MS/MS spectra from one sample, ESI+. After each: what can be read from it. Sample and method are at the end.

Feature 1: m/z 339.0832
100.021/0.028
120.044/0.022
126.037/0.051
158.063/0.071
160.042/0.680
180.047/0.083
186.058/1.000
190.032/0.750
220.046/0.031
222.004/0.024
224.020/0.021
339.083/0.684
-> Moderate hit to Pyochelin Methyl Ester, COC(=O)C1CSC(C2CSC(c3ccccc3O)=N2)N1C; C15H18N2O3S2 as [M+H]+. The formula is firmer than the structure. Belongs to Carboxylic acids and derivatives. It comes off at 6.2 min.
Peak assignments: 339.083: C15H19N2O3S2+ precursor; 222.004: C10H8NOS2+; 190.032: C10H8NOS+; 186.058: C8H12NO2S+; 180.047: C9H10NOS+; 160.042: C6H10NO2S+; 158.063: C7H12NOS+; 126.037: C6H8NS+; 120.044: C7H6NO+; 100.021: C4H6NS+

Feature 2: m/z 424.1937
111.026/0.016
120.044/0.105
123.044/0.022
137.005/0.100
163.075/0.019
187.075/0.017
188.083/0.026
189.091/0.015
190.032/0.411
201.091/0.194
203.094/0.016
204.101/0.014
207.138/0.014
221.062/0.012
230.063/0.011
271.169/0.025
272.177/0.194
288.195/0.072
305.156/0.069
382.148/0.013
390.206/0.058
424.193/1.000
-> Precursor ion composition C25H30NO3S+; no structure assigned. It comes off at 6.2 min.
Peak assignments: 424.193: C25H30NO3S+ precursor; 390.206: C25H28NO3+ (H2S lost); 305.156: C18H25O2S+; 288.195: C18H26NO2+; 272.177: C18H24O2+•; 271.169: C18H23O2+; 201.091: C13H13O2+; 190.032: C10H8NOS+; 187.075: C12H11O2+; 163.075: C10H11O2+; 137.005: C7H5OS+; 123.044: C7H7O2+; 120.044: C7H6NO+

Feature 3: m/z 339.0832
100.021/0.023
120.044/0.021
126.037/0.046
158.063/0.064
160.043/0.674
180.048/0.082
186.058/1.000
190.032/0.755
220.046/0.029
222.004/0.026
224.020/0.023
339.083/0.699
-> [M+H]+ of C15H18N2O3S2. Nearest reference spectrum Pyochelin Methyl Ester, COC(=O)C1CSC(C2CSC(c3ccccc3O)=N2)N1C; the fit is partial, so an isomer is as likely. Compound class: Carboxylic acids and derivatives. It comes off at 5.9 min.
Peak assignments: 339.083: C15H19N2O3S2+ precursor; 222.004: C10H8NOS2+; 190.032: C10H8NOS+; 186.058: C8H12NO2S+; 180.048: C9H10NOS+; 160.043: C6H10NO2S+; 158.063: C7H12NOS+; 126.037: C6H8NS+; 120.044: C7H6NO+; 100.021: C4H6NS+

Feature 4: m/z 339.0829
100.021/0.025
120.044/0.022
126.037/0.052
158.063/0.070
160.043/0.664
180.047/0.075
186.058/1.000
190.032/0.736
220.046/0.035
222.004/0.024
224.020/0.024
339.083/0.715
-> Tentative: Pyochelin Methyl Ester (C15H18N2O3S2, [M+H]+), c1ccc(C2=NC(C3SCC(C(=O)OC)N3C)CS2)c(O)c1, or a close isomer. Compound class: Carboxylic acids and derivatives. It comes off at 6.3 min.
Peak assignments: 339.083: C15H19N2O3S2+ precursor; 222.004: C10H8NOS2+; 190.032: C10H8NOS+; 186.058: C8H12NO2S+; 180.047: C9H10NOS+; 160.043: C6H10NO2S+; 158.063: C7H12NOS+; 126.037: C6H8NS+; 120.044: C7H6NO+; 100.021: C4H6NS+

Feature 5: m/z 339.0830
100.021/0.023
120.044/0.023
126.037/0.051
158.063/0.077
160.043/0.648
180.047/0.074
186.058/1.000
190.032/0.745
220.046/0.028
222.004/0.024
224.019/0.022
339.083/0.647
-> C15H18N2O3S2, [M+H]+: Pyochelin Methyl Ester or an isomer (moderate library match). CN1C(C(=O)OC)CSC1C1CSC(c2ccccc2O)=N1. (Carboxylic acids and derivatives). It comes off at 5.8 min.
Peak assignments: 339.083: C15H19N2O3S2+ precursor; 222.004: C10H8NOS2+; 190.032: C10H8NOS+; 186.058: C8H12NO2S+; 180.047: C9H10NOS+; 160.043: C6H10NO2S+; 158.063: C7H12NOS+; 126.037: C6H8NS+; 120.044: C7H6NO+; 100.021: C4H6NS+

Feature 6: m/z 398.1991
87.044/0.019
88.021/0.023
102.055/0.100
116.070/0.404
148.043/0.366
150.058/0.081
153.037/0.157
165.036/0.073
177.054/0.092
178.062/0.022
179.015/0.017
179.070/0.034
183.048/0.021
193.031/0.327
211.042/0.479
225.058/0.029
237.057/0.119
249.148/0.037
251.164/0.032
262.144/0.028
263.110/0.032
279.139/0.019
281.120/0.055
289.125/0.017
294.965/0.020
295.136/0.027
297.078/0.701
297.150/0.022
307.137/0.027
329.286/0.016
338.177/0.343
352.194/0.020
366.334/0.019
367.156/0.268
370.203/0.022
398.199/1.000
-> Likely formula C20H31NO5S ([M+H]+, ion C20H32NO5S+). Class: Carboxylic acids and derivatives. It comes off at 5.8 min.
Peak assignments: 398.199: C20H32NO5S+ precursor; 367.156: C19H27O5S+ (CH5N lost); 338.177: C18H28NO3S+ (C2H4O2 lost); 297.078: C14H17O5S+; 281.120: C15H21O3S+; 263.110: C15H19O2S+; 262.144: C15H20NO3+; 251.164: C15H23O3+; 249.148: C15H21O3+; 237.057: C12H13O3S+; 225.058: C11H13O3S+; 211.042: C10H11O3S+; 193.031: C10H9O2S+; 179.070: C10H11O3+; 177.054: C10H9O3+; 165.036: C9H9OS+; 153.037: C8H9OS+; 150.058: C5H12NO2S+; 148.043: C5H10NO2S+; 116.070: C5H10NO2+; 102.055: C4H8NO2+

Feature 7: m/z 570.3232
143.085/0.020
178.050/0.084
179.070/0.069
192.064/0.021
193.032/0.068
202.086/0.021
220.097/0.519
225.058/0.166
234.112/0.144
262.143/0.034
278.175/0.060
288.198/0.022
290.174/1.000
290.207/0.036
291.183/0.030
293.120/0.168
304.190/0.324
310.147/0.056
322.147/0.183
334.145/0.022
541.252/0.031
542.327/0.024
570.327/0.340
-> No confident match or formula. It comes off at 5.7 min.

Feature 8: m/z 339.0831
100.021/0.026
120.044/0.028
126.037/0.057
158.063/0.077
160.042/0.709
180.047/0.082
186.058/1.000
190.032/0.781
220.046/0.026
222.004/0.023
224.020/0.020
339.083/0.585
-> Level 3: C15H18N2O3S2 | [M+H]+ | Pyochelin Methyl Ester or isomer | S1CC(C(=O)OC)N(C)C1C1CSC(c2ccccc2O)=N1. (Organic acids and derivatives / Carboxylic acids and derivatives). It comes off at 6.5 min.
Peak assignments: 339.083: C15H19N2O3S2+ precursor; 222.004: C10H8NOS2+; 190.032: C10H8NOS+; 186.058: C8H12NO2S+; 180.047: C9H10NOS+; 160.042: C6H10NO2S+; 158.063: C7H12NOS+; 126.037: C6H8NS+; 120.044: C7H6NO+; 100.021: C4H6NS+

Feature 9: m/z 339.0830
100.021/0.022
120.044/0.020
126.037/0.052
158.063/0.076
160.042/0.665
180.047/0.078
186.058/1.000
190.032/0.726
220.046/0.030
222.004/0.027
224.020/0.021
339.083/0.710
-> Formula C15H18N2O3S2, ion [M+H]+. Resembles Pyochelin Methyl Ester (COC(=O)C1CSC(C2CSC(c3ccccc3O)=N2)N1C) but not peak for peak; possibly an isomer. Class: Organic acids and derivatives > Carboxylic acids and derivatives. It comes off at 6.4 min.
Peak assignments: 339.083: C15H19N2O3S2+ precursor; 222.004: C10H8NOS2+; 190.032: C10H8NOS+; 186.058: C8H12NO2S+; 180.047: C9H10NOS+; 160.042: C6H10NO2S+; 158.063: C7H12NOS+; 126.037: C6H8NS+; 120.044: C7H6NO+; 100.021: C4H6NS+

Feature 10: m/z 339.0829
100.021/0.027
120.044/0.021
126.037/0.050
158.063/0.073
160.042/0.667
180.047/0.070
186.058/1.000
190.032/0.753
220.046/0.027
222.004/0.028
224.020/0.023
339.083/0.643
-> Formula C15H18N2O3S2, ion [M+H]+. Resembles Pyochelin Methyl Ester (COC(=O)C1CSC(C2CSC(c3ccccc3O)=N2)N1C) but not peak for peak; possibly an isomer. Class: Organic acids and derivatives > Carboxylic acids and derivatives. It comes off at 6.1 min.
Peak assignments: 339.083: C15H19N2O3S2+ precursor; 222.004: C10H8NOS2+; 190.032: C10H8NOS+; 186.058: C8H12NO2S+; 180.047: C9H10NOS+; 160.042: C6H10NO2S+; 158.063: C7H12NOS+; 126.037: C6H8NS+; 120.044: C7H6NO+; 100.021: C4H6NS+

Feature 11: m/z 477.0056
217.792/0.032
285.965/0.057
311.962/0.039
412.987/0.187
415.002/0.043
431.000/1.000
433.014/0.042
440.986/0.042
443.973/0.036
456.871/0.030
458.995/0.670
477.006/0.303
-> Level 4: C16H11BrFN8O4+. It comes off at 6.6 min.
Peak assignments: 477.006: C16H11BrFN8O4+ precursor; 458.995: C16H9BrFN8O3+ (H2O lost); 440.986: C16H7BrFN8O2+ (2 H2O lost); 431.000: C15H9BrFN8O2+ (CH2O2 lost)

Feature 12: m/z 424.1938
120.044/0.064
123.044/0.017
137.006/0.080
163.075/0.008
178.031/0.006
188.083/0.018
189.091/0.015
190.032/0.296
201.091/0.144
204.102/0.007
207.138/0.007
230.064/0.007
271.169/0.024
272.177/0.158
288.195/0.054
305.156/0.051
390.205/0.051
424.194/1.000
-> Level 4: C25H30NO3S+. It comes off at 6.6 min.
Peak assignments: 424.194: C25H30NO3S+ precursor; 390.205: C25H28NO3+ (H2S lost); 305.156: C18H25O2S+; 288.195: C18H26NO2+; 272.177: C18H24O2+•; 271.169: C18H23O2+; 201.091: C13H13O2+; 190.032: C10H8NOS+; 189.091: C12H13O2+; 137.006: C7H5OS+; 123.044: C7H7O2+; 120.044: C7H6NO+

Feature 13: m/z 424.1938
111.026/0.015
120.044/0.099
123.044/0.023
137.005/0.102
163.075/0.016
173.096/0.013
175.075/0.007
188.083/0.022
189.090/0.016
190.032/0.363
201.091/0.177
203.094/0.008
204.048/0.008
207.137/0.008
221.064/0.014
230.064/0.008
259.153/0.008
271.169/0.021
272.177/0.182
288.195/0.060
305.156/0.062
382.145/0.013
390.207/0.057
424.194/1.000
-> The ion is best explained as C25H30NO3S+. It comes off at 6.7 min.
Peak assignments: 424.194: C25H30NO3S+ precursor; 390.207: C25H28NO3+ (H2S lost); 305.156: C18H25O2S+; 288.195: C18H26NO2+; 272.177: C18H24O2+•; 271.169: C18H23O2+; 201.091: C13H13O2+; 190.032: C10H8NOS+; 189.090: C12H13O2+; 163.075: C10H11O2+; 137.005: C7H5OS+; 123.044: C7H7O2+; 120.044: C7H6NO+; 111.026: C6H7S+

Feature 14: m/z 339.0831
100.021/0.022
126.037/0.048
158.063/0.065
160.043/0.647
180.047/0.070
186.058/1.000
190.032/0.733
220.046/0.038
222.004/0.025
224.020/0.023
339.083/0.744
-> Tentative: Pyochelin Methyl Ester (C15H18N2O3S2, [M+H]+), COC(=O)C1CSC(C2CSC(c3ccccc3O)=N2)N1C, or a close isomer. Compound class: Carboxylic acids and derivatives. It comes off at 6.0 min.
Peak assignments: 339.083: C15H19N2O3S2+ precursor; 222.004: C10H8NOS2+; 190.032: C10H8NOS+; 186.058: C8H12NO2S+; 180.047: C9H10NOS+; 160.043: C6H10NO2S+; 158.063: C7H12NOS+; 126.037: C6H8NS+; 100.021: C4H6NS+

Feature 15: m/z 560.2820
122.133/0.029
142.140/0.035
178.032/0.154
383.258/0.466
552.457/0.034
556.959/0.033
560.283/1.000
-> No annotation. It comes off at 5.9 min.

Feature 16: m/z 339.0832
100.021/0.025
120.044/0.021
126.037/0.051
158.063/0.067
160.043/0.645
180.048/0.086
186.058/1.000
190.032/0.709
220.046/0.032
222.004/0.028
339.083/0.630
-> C15H18N2O3S2, [M+H]+: Pyochelin Methyl Ester or an isomer (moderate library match). c1cccc(C2=NC(C3SCC(C(=O)OC)N3C)CS2)c1O. Class: Organic acids and derivatives / Carboxylic acids and derivatives. It comes off at 6.6 min.
Peak assignments: 339.083: C15H19N2O3S2+ precursor; 222.004: C10H8NOS2+; 190.032: C10H8NOS+; 186.058: C8H12NO2S+; 180.048: C9H10NOS+; 160.043: C6H10NO2S+; 158.063: C7H12NOS+; 126.037: C6H8NS+; 120.044: C7H6NO+; 100.021: C4H6NS+

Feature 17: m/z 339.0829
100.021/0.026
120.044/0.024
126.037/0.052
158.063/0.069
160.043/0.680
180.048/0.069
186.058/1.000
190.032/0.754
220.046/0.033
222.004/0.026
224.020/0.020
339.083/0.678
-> Tentative: Pyochelin Methyl Ester (C15H18N2O3S2, [M+H]+), COC(=O)C1CSC(C2CSC(c3ccccc3O)=N2)N1C, or a close isomer. (Organic acids and derivatives > Carboxylic acids and derivatives). It comes off at 5.7 min.
Peak assignments: 339.083: C15H19N2O3S2+ precursor; 222.004: C10H8NOS2+; 190.032: C10H8NOS+; 186.058: C8H12NO2S+; 180.048: C9H10NOS+; 160.043: C6H10NO2S+; 158.063: C7H12NOS+; 126.037: C6H8NS+; 120.044: C7H6NO+; 100.021: C4H6NS+

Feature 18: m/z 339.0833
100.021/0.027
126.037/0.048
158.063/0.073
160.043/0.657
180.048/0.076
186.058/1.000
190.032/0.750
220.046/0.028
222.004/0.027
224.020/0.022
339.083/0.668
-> Level 3: C15H18N2O3S2 | [M+H]+ | Pyochelin Methyl Ester or isomer | COC(=O)C1CSC(C2CSC(c3ccccc3O)=N2)N1C. Compound class: Organic acids and derivatives > Carboxylic acids and derivatives. It comes off at 6.7 min.
Peak assignments: 339.083: C15H19N2O3S2+ precursor; 222.004: C10H8NOS2+; 190.032: C10H8NOS+; 186.058: C8H12NO2S+; 180.048: C9H10NOS+; 160.043: C6H10NO2S+; 158.063: C7H12NOS+; 126.037: C6H8NS+; 100.021: C4H6NS+

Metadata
Sample origin: Pseudomonas
Acquired on: Q Exactive
Study design: Bioactivity-guided fractionation of a crude Pseudomonas extract. The extract was separated by solid-phase extraction steps and numbered fractions, which were analysed by LC-MS/MS.
Fraction: 16
Project: Fractions Pseudomonas
Accession: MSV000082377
